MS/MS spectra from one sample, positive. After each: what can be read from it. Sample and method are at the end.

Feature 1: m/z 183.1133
> [80.0512, 2%]
> [82.0671, 5%]
> [83.0745, 2%]
> [84.0819, 3%]
> [91.0559, 3%]
> [95.0492, 5%] C6H7O+ (loss of C3H8N2O)
> [96.0815, 3%]
> [98.0600, 3%]
> [104.1075, 25%]
> [106.0657, 4%]
> [108.0821, 3%]
> [112.0768, 35%] C6H10NO+ (loss of C3H5NO)
> [124.0769, 21%] C7H10NO+ (loss of C2H5NO)
> [126.0926, 10%] C7H12NO+ (loss of C2H3NO)
> [140.0719, 3%]
> [141.1027, 4%] C7H13N2O+ (loss of C2H2O)
> [155.1188, 100%] C8H15N2O+ (loss of CO)
> [156.1225, 10%]
> [165.1020, 3%]
> [183.1133, 76%] C9H15N2O2+ (precursor)
Annotation?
Likely formula C9H14N2O2 ([M+H]+, ion C9H15N2O2+). (p = 0.88). Elutes at 17 s.
Structure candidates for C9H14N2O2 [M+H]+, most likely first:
N-Formylloline, CN(C=O)C1C2CN3CCC(O2)C13: 10%
none of these: 90%

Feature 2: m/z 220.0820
> [82.0664, 93%] C5H8N+ (loss of C3H6O6)
> [83.0696, 4%]
> [84.0457, 37%] C4H6NO+ (loss of C4H8O5)
> [85.0297, 10%] C4H5O2+ (loss of C4H9NO4)
> [102.0567, 2%]
> [110.0609, 71%] C6H8NO+ (loss of C2H6O5)
> [111.0646, 4%]
> [128.0714, 100%] C6H10NO2+ (loss of C2H4O4)
> [129.0746, 5%]
> [156.0662, 60%] C7H10NO3+ (loss of CH2O2 + H2O)
> [157.0697, 3%]
> [174.0768, 26%] C7H12NO4+ (loss of CH2O2)
Annotation?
C8H13NO6, [M+H]+: OC(=O)C(CCC(=O)O)NC(C)C(=O)O or an isomer (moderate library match). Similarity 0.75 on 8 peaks. Elutes at 17 s.

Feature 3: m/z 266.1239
> [86.0613, 15%] C4H8NO+ (loss of C6H12O6)
> [87.0454, 36%] C4H7O2+ (loss of C6H13NO5)
> [97.0290, 26%] C5H5O2+ (loss of C5H15NO5)
> [98.0611, 63%] C5H8NO+ (loss of C5H12O6)
> [109.0292, 9%] C6H5O2+ (loss of C4H15NO5)
> [110.0615, 11%] C6H8NO+ (loss of C4H12O6)
> [112.0772, 10%] C6H10NO+ (loss of C4H10O6)
> [116.0717, 25%] C5H10NO2+ (loss of C5H10O5)
> [127.0388, 10%] C6H7O3+ (loss of C4H13NO4)
> [128.0717, 38%] C6H10NO2+ (loss of C4H10O5)
> [136.0621, 27%] C4H10NO4+ (loss of C6H10O3)
> [140.0714, 13%] C7H10NO2+ (loss of C3H10O5)
> [144.0658, 13%] C6H10NO3+ (loss of C4H10O4)
> [152.0706, 8%] C8H10NO2+ (loss of C2H10O5)
> [164.0714, 17%] C9H10NO2+ (loss of CH10O5)
> [170.0814, 7%] C8H12NO3+ (loss of C2H8O4)
> [182.0816, 30%] C9H12NO3+ (loss of CH8O4)
> [194.0817, 32%] C10H12NO3+ (loss of H8O4)
> [212.0923, 15%] C10H14NO4+ (loss of 3 H2O)
> [230.1030, 50%] C10H16NO5+ (loss of 2 H2O)
> [248.1141, 100%] C10H18NO6+ (loss of H2O)
> [249.1164, 12%]
What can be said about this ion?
Composition C10H20NO7+; not identified further. Class: Carboxylic acids and derivatives. (p = 1.00). Elutes at 18 s.

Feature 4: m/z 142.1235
> [70.0663, 4%] C4H8N+ (loss of C4H8O)
> [80.0524, 1%]
> [82.0661, 4%] C5H8N+ (loss of C3H8O)
> [83.0718, 1%]
> [84.0816, 3%] C5H10N+ (loss of C3H6O)
> [94.0291, 4%]
> [94.0662, 2%] C6H8N+ (loss of C2H8O)
> [95.0856, 2%] C7H11+ (loss of CH5NO)
> [96.0817, 15%] C6H10N+ (loss of C2H6O)
> [97.0836, 1%]
> [98.0980, 2%] C6H12N+ (loss of C2H4O)
> [100.0772, 3%] C5H10NO+ (loss of C3H6)
> [108.0795, 5%]
> [109.0885, 5%]
> [110.0978, 1%] C7H12N+ (loss of CH4O)
> [112.0407, 5%]
> [122.0966, 7%]
> [123.1007, 1%]
> [124.1131, 17%] C8H14N+ (loss of H2O)
> [125.1159, 3%]
> [140.1035, 1%]
> [142.1237, 100%] C8H16NO+ (precursor)
Annotation?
Composition C8H16NO+; not identified further. Class: Pyrrolizidines. (p = 1.00). Elutes at 19 s.

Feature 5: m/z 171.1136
> [82.0663, 80%] C5H8N+ (loss of C3H7NO2)
> [83.0696, 5%]
> [84.0452, 3%]
> [84.0812, 21%] C5H10N+ (loss of C3H5NO2)
> [94.0645, 3%]
> [96.0205, 17%] C5H4O2+•
> [98.0356, 8%]
> [111.0922, 21%] C6H11N2+ (loss of C2H4O2)
> [124.0160, 3%]
> [125.1082, 100%] C7H13N2+ (loss of CH2O2)
> [126.0304, 13%]
> [126.0557, 2%]
> [126.1116, 10%]
> [129.1042, 4%]
> [134.0603, 40%]
> [135.0632, 5%]
> [141.0408, 21%]
> [151.0245, 3%]
> [152.0095, 24%]
> [152.0709, 9%]
> [169.0363, 13%]
> [171.1135, 95%] C8H15N2O2+ (precursor)
Identity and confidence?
Composition C8H15N2O2+; not identified further. (p = 0.98). Elutes at 20 s.

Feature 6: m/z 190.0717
> [82.0677, 2%]
> [84.0458, 100%] C4H6NO+ (loss of C3H6O4)
> [98.0978, 3%]
> [102.0560, 17%] C4H8NO2+ (loss of C3H4O3)
> [111.0079, 3%]
> [114.0561, 2%]
> [128.0731, 4%]
> [130.0509, 45%] C5H8NO3+ (loss of C2H4O2)
> [139.0054, 3%]
> [144.1019, 3%]
> [148.0615, 4%] C5H10NO4+ (loss of C2H2O)
What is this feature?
[M+H]+, C7H11NO5, CC(=O)NC(CCC(=O)O)C(=O)O, N-acetyl-dl-glutamic acid [level 2]. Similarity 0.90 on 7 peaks. Elutes at 21 s.

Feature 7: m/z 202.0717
> [82.0665, 100%] C5H8N+ (loss of C3H4O5)
> [83.0702, 4%]
> [84.0456, 93%] C4H6NO+ (loss of C4H6O4)
> [85.0488, 6%]
> [102.0932, 3%]
> [110.0609, 58%] C6H8NO+ (loss of C2H4O4)
> [111.0644, 3%]
> [113.0232, 5%] C5H5O3+ (loss of C3H7NO2)
> [128.0713, 61%] C6H10NO2+ (loss of C2H2O3)
> [129.0742, 2%]
> [130.0662, 4%]
> [156.0660, 88%] C7H10NO3+ (loss of CH2O2)
> [157.0703, 5%]
What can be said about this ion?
Best ion formula, uncertain: C8H12NO5+. Class: Carboxylic acids and derivatives. (p = 0.89). Elutes at 25 s.
Structure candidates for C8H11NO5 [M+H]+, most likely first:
1-(1-carboxyethyl)-5-oxopyrrolidine-2-carboxylic acid, CC(C(=O)O)N1C(=O)CCC1C(=O)O: 16%
1-(1-carboxyethyl)-5-oxopyrrolidine-3-carboxylic acid, CC(C(=O)O)N1CC(C(=O)O)CC1=O: 8%
none of these: 76%

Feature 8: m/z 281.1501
> [105.0708, 7%] C8H9+ (loss of C6H12N2O4)
> [107.0502, 11%] C7H7O+ (loss of C7H14N2O3)
> [108.0521, 2%]
> [119.0509, 3%]
> [121.0654, 6%] C8H9O+ (loss of C6H12N2O3)
> [131.0495, 3%]
> [133.0660, 18%] C9H9O+ (loss of C5H12N2O3)
> [134.0608, 82%] C8H8NO+ (loss of C6H13NO3)
> [135.0638, 8%]
> [136.0729, 2%]
> [147.0448, 10%] C9H7O2+ (loss of C5H14N2O2)
> [148.0761, 14%] C9H10NO+ (loss of C5H11NO3)
> [149.0800, 2%]
> [158.0602, 2%]
> [174.0994, 2%]
> [176.0707, 22%] C10H10NO2+ (loss of C4H11NO2)
> [235.1445, 66%] C13H19N2O2+ (loss of CH2O2)
> [236.1487, 11%]
> [281.1500, 100%] C14H21N2O4+ (precursor)
Identity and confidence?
Best ion formula, uncertain: C14H21N2O4+. Class: Carboxylic acids and derivatives. (p = 0.90). Elutes at 40 s.
Structure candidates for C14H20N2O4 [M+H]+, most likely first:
CCC(C)C(N=Cc1c(CO)cnc(C)c1O)C(=O)O: 17%
Val-Tyr, CC(C)C(N)C(=O)NC(Cc1ccc(O)cc1)C(=O)O: 3%
none of these: 80%

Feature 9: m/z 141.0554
> [71.0144, 6%]
> [79.0543, 3%]
> [97.0293, 12%] C5H5O2+ (loss of C2H4O)
> [98.0373, 3%]
> [99.0421, 3%]
> [125.0241, 2%]
> [126.0316, 100%] C6H6O3+•
> [127.0359, 11%]
> [141.0557, 17%] C7H9O3+ (precursor)
Identity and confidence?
Likely formula C7H8O3 ([M+H]+, ion C7H9O3+). Class: Pyrans. (p = 0.99). Elutes at 73 s.
Structure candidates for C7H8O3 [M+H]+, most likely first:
Ethyl maltol, CCc1occc(=O)c1O: 47%
3-Methoxy-2-methyl-4H-pyran-4-one, COc1c(C)occc1=O: 14%
3-ethyl-5-hydroxypyran-4-one, CCc1cocc(O)c1=O: 10%
none of these: 29%

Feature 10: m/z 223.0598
> [79.0561, 5%]
> [103.0532, 13%]
> [105.0704, 59%] C8H9+ (loss of C3H2O5)
> [107.0476, 6%]
> [115.0536, 41%]
> [116.0606, 7%]
> [119.0497, 7%] C8H7O+ (loss of C3H4O4)
> [131.0495, 36%] C9H7O+ (loss of C2H4O4)
> [132.0566, 8%]
> [133.0649, 100%] C9H9O+ (loss of C2H2O4)
> [134.0697, 6%]
> [143.0507, 25%] C10H7O+ (loss of CH4O4)
> [147.0459, 6%] C9H7O2+ (loss of C2H4O3)
> [149.0605, 16%] C9H9O2+ (loss of C2H2O3)
> [159.0452, 27%] C10H7O2+ (loss of CH2O2 + H2O)
> [160.0505, 21%]
> [161.0604, 52%] C10H9O2+ (loss of CH2O3)
> [162.0653, 7%]
> [171.0567, 30%]
> [172.0582, 6%]
> [177.0560, 11%] C10H9O3+ (loss of CH2O2)
> [187.0405, 15%] C11H7O3+ (loss of 2 H2O)
Identity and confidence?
Composition C11H11O5+; not identified further. (p = 1.00). Elutes at 137 s.

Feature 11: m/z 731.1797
> [163.0399, 17%] C9H7O3+
> [164.0434, 2%]
> [215.0533, 3%]
> [359.0775, 3%]
> [374.0766, 2%]
> [377.0850, 100%]
> [378.0876, 16%]
> [379.0904, 4%]
> [585.1147, 2%]
What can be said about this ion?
Composition C32H36NaO18+; not identified further. Class: Organooxygen compounds. (p = 1.00). Elutes at 150 s.

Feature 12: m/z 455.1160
> [149.0204, 9%]
> [163.0391, 2%]
> [177.0558, 4%]
> [185.0437, 7%] C6H10NaO5+
> [199.0761, 2%]
> [253.0324, 2%]
> [267.0842, 8%] C11H16NaO6+ (loss of C7H8O6)
> [267.1192, 2%]
> [269.0676, 4%] C12H13O7+ (loss of C6H11NaO5)
> [311.0761, 15%]
> [314.0073, 2%]
> [329.0857, 35%] C12H18NaO9+ (loss of C6H6O3)
> [330.0894, 5%]
> [353.0840, 5%]
> [369.0490, 2%]
> [393.1158, 11%] C17H22NaO9+ (loss of CH2O3)
> [394.1176, 3%]
> [395.0978, 12%] C16H20NaO10+ (loss of C2H4O2)
> [396.0955, 3%]
> [439.1070, 2%]
> [453.1310, 2%]
> [455.1157, 100%] C18H24NaO12+ (precursor)
Annotation?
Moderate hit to Licoagroside B, c1(=O)ccoc(C)c1OC1OC(COC(=O)CC(C)(O)CC(=O)O)C(O)C(O)C1O; C18H24O12 as [M+Na]+. The formula is firmer than the structure. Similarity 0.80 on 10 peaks. Elutes at 165 s.

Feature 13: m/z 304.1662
> [117.1040, 10%]
> [130.0664, 15%] C9H8N+ (loss of C7H14N2O3)
> [137.0247, 3%] C7H5O3+ (loss of C9H17N3)
> [144.0816, 62%] C10H10N+ (loss of C6H12N2O3)
> [145.0824, 7%]
> [154.0652, 5%] C11H8N+ (loss of C5H14N2O3)
> [156.0817, 10%] C11H10N+ (loss of C5H12N2O3)
> [157.0779, 15%] C10H9N2+ (loss of C6H13NO3)
> [170.0597, 4%]
> [171.0920, 41%] C11H11N2+ (loss of C5H11NO3)
> [172.0954, 5%]
> [173.0930, 24%] C7H13N2O3+ (loss of C9H9N)
> [175.1060, 5%]
> [181.0757, 4%]
> [182.0585, 3%]
> [199.0873, 56%] C12H11N2O+ (loss of C4H11NO2)
> [200.0881, 8%]
> [217.0974, 10%] C12H13N2O2+ (loss of C4H9NO)
> [218.0986, 3%]
> [245.0918, 3%]
> [258.1601, 10%] C15H20N3O+ (loss of CH2O2)
> [304.1658, 100%] C16H22N3O3+ (precursor)
What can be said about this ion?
Composition C16H22N3O3+; not identified further. (p = 0.99). Elutes at 166 s.

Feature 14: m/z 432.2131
> [81.0348, 3%]
> [105.0696, 3%]
> [109.0275, 5%]
> [127.0391, 35%] C6H7O3+
> [137.0246, 45%] C7H5O3+
> [138.0294, 3%]
> [147.0442, 5%] C9H7O2+
> [151.0390, 72%] C8H7O3+
> [152.0424, 6%]
> [194.0822, 100%] C10H12NO3+
> [195.0878, 9%]
> [208.0976, 49%] C11H14NO3+
> [209.1020, 8%]
> [222.1127, 21%] C12H16NO3+
> [271.0613, 2%]
> [279.1735, 4%]
> [280.1704, 3%]
> [296.1989, 14%] C15H26N3O3+ (loss of C7H4O3)
> [331.1465, 4%] C21H19N2O2+ (loss of CH11NO4)
> [414.2092, 3%]
> [415.1867, 5%] C22H27N2O6+ (loss of NH3)
> [432.2125, 30%] C22H30N3O6+ (precursor)
Best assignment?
Likely formula C22H29N3O6 ([M+H]+, ion C22H30N3O6+). Class: Benzene and substituted derivatives. (p = 0.97). Elutes at 169 s.
Structure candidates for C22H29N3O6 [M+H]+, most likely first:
COc1ccc(O)c(C(=O)NCCCNCCCCNC(=O)c2cc(O)ccc2O)c1 (in silico): 5%
COc1cccc(C(=O)NCCCCNCCCNC(=O)c2cccc(O)c2O)c1O (in silico): 4%
COc1cccc(C(=O)NCCCNCCCCNC(=O)c2cccc(O)c2O)c1O (in silico): 3%
none of these: 88%

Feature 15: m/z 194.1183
> [79.0555, 8%] C6H7+ (loss of C5H9NO2)
> [90.0451, 5%]
> [91.0557, 100%] C7H7+ (loss of C4H9NO2)
> [92.0599, 10%]
> [97.9944, 6%]
> [103.0542, 9%] C8H7+ (loss of C3H9NO2)
> [105.0389, 9%]
> [105.0703, 6%] C8H9+ (loss of C3H7NO2)
> [107.0492, 10%] C7H7O+ (loss of C4H9NO)
> [115.0557, 18%] C9H7+ (loss of C2H9NO2)
> [117.0705, 53%] C9H9+ (loss of C2H7NO2)
> [119.0888, 7%]
> [135.0454, 19%] C8H7O2+ (loss of C3H9N)
> [146.0679, 5%]
> [150.0903, 6%]
Best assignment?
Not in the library, but it fragments like 3-methoxytyramine (COc1cc(CCN)ccc1O) offset by +26.0157 = +C2H2. So [M+H]+ of C11H15NO2. Suggests C2H2 more (two carbons and a double bond). Treat the relationship as a lead only. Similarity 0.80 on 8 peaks. Elutes at 175 s.

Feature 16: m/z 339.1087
> [91.0554, 7%] C7H7+
> [98.9760, 7%]
> [105.0692, 6%]
> [119.0499, 22%] C8H7O+
> [136.0636, 8%]
> [145.0296, 24%] C9H5O2+ (loss of C7H14O6)
> [147.0445, 100%] C9H7O2+ (loss of C7H12O6)
> [148.0474, 15%]
> [161.0625, 10%]
> [163.0471, 7%]
> [177.0555, 48%] C10H9O3+ (loss of C6H10O5)
> [178.0576, 8%]
> [191.0705, 8%] C11H11O3+ (loss of C5H8O5)
> [202.0521, 7%]
> [209.0455, 9%] C10H9O5+ (loss of C6H10O3)
> [210.0539, 7%]
> [231.0665, 7%] C13H11O4+ (loss of C3H8O4)
> [236.0448, 8%]
> [238.0773, 10%]
> [265.0486, 9%]
> [294.0403, 6%]
> [296.1137, 15%]
Best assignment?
Likely formula C16H18O8 ([M+H]+, ion C16H19O8+). (p = 0.90). Elutes at 175 s.

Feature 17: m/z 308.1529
> [67.0548, 8%] C5H7+
> [71.0500, 14%] C4H7O+
> [79.0552, 7%] C6H7+
> [81.0714, 26%]
> [85.0659, 21%] C5H9O+
> [91.0548, 21%] C7H7+
> [93.0708, 8%] C7H9+
> [105.0012, 8%] C3H5O2S+
> [105.0707, 35%] C8H9+
> [107.0861, 33%] C8H11+
> [109.0658, 7%] C7H9O+ (loss of C6H17NO4S)
> [109.1020, 55%] C8H13+ (loss of C5H13NO5S)
> [122.0279, 11%] C3H8NO2S+ (loss of C10H18O3)
> [123.0798, 6%]
> [123.1182, 13%] C9H15+ (loss of C4H11NO5S)
> [125.0959, 5%] C8H13O+ (loss of C5H13NO4S)
> [133.1018, 100%] C10H13+ (loss of C3H13NO5S)
> [134.1054, 12%]
> [139.1121, 11%] C9H15O+ (loss of C4H11NO4S)
> [151.1121, 73%] C10H15O+ (loss of C3H11NO4S)
> [152.1172, 13%]
> [169.1223, 37%] C10H17O2+ (loss of C3H9NO3S)
Best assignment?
Likely formula C13H25NO5S ([M+H]+, ion C13H26NO5S+). Class: Carboxylic acids and derivatives. (p = 0.94). Elutes at 176 s.

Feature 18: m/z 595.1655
> [295.0597, 28%]
> [307.0605, 27%] C18H11O5+
> [325.0712, 100%] C18H13O6+
> [326.0737, 20%]
> [337.0720, 59%] C19H13O6+
> [349.0713, 31%]
> [355.0820, 49%] C19H15O7+
> [379.0816, 79%]
> [380.0850, 19%]
> [391.0810, 36%]
> [403.0821, 30%]
> [409.0935, 52%]
> [421.0926, 44%]
> [427.1019, 39%]
> [439.1026, 48%]
> [457.1129, 67%] C23H21O10+ (loss of C4H10O5)
> [458.1156, 17%]
> [481.1117, 27%]
> [499.1224, 17%]
> [523.1228, 19%]
> [541.1344, 22%] C27H25O12+ (loss of 3 H2O)
> [559.1445, 20%] C27H27O13+ (loss of 2 H2O)
What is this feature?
[M+H]+ of Vicenin 2 (C27H30O15); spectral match. c1(-c2ccc(O)cc2)cc(=O)c2c(O)c(C3OC(CO)C(O)C(O)C3O)c(O)c(C3OC(CO)C(O)C(O)C3O)c2o1 The spectrum does not separate it from 5,7-dihydroxy-3-(4-hydroxyphenyl)-6,8-bis[3,4,5-trihydroxy-6-(hydroxymethyl)oxan-2-yl]chromen-4-one (O=c1c(-c2ccc(O)cc2)coc2c(C3OC(CO)C(O)C(O)C3O)c(O)c(C3OC(CO)C(O)C(O)C3O)c(O)c12). (Phenylpropanoids and polyketides / Flavonoids). Elutes at 178 s.

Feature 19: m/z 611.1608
> [287.0560, 26%] C15H11O6+
> [288.0604, 4%]
> [299.0564, 48%] C16H11O6+
> [300.0586, 9%]
> [325.0733, 4%] C18H13O6+
> [329.0664, 100%] C17H13O7+
> [330.0689, 18%]
> [339.0868, 8%] C19H15O6+
> [353.0659, 49%] C19H13O7+
> [354.0707, 10%]
> [365.0685, 10%]
> [367.0788, 6%]
> [377.0650, 8%]
> [383.0762, 21%] C20H15O8+
> [384.0823, 5%]
> [395.0772, 22%]
> [396.0797, 7%]
> [413.0865, 25%] C21H17O9+ (loss of C6H14O7)
> [414.0914, 6%]
> [431.0968, 22%]
> [432.1005, 4%]
> [449.1071, 16%]
Identity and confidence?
Composition C27H31O16+; not identified further. (p = 1.00). Elutes at 184 s.

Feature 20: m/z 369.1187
> [81.0717, 5%]
> [91.0551, 4%]
> [93.0717, 3%]
> [107.0493, 8%]
> [117.0350, 14%] C8H5O+
> [119.0488, 3%]
> [121.0665, 6%]
> [145.0293, 63%] C9H5O2+
> [146.0318, 11%]
> [146.0600, 13%]
> [147.0425, 7%]
> [149.0601, 10%] C9H9O2+
> [166.0868, 4%]
> [167.0724, 6%]
> [175.0395, 9%]
> [177.0549, 100%] C10H9O3+ (loss of C7H12O6)
> [178.0589, 7%]
> [179.0626, 6%]
> [191.1429, 4%]
> [207.0665, 5%]
> [227.0629, 4%]
> [259.1125, 4%]
What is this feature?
[M+H]+ of C17H20O9. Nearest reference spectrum 4-Feruloylquinic acid, Oc1ccc(C=CC(=O)OC2C(O)CC(O)(C(=O)O)CC2O)cc1OC; the fit is partial, so an isomer is as likely. Alternative with the same formula: 3-O-Feruloylquinic acid (COc1cc(C=CC(=O)OC2CC(O)(C(=O)O)CC(O)C2O)ccc1O). Class: Organooxygen compounds. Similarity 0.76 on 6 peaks. Elutes at 185 s.

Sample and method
Sample origin: Ceratotherium simum simum
Instrument: maXis
Study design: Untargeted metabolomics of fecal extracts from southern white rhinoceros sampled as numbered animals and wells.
Sample metadata: method: C18 RP-UHPLC, positive mode, Bruker maXis Impact; material: feces; extract: methanol
Title: SD Zoo - TheWilds - Maxis
